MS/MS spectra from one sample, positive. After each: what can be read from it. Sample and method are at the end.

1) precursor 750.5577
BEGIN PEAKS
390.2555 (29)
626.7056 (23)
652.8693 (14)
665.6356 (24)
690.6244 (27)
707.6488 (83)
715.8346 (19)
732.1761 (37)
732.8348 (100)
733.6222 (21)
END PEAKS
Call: Unknown. RT = 81.7 min

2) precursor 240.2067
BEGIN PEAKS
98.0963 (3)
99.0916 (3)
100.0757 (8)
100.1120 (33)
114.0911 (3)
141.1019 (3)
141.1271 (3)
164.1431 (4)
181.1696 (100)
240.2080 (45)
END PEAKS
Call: Level 4: C13H25N3O | [M+H]+. RT = 82.3 min

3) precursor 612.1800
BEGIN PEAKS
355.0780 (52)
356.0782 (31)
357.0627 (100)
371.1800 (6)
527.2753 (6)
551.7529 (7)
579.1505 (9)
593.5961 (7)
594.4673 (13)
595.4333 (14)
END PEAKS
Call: Unknown. RT = 83.2 min

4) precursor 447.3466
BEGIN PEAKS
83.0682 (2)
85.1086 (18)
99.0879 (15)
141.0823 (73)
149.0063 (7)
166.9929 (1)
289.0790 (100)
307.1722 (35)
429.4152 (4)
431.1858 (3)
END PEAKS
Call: Unknown. RT = 83.2 min

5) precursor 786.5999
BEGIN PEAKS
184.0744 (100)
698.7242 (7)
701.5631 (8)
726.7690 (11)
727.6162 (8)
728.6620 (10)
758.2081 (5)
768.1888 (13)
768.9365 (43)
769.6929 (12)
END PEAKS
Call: Fragments are those of a phosphatidylcholine. Mass fits PC 36:2, C44H84NO8P, as [M+H]+. RT = 85.9 min

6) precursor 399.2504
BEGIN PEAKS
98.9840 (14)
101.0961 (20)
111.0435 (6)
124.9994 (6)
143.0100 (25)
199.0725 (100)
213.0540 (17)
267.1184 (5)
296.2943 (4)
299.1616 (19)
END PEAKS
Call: Assigned ions: 199.0725 C6H16O5P+, 143.0100 C2H8O5P+. Formula C18H39O7P, ion [M+H]+. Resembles Tri(butoxyethyl)phosphate (C(COCCCC)OP(=O)(OCCOCCCC)OCCOCCCC) but not peak for peak; possibly an isomer. (Organic acids and derivatives / Organic phosphoric acids and derivatives). RT = 87.0 min

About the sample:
Sample origin: Homo sapiens
Mass spectrometer: LTQ Orbitrap Velos
Extract: MPLEx chloroform/methanol, lipid phase
Material: primary human airway epithelial cells
Method: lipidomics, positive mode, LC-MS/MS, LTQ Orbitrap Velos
Treatment: mock infection
Time: 48 h
Data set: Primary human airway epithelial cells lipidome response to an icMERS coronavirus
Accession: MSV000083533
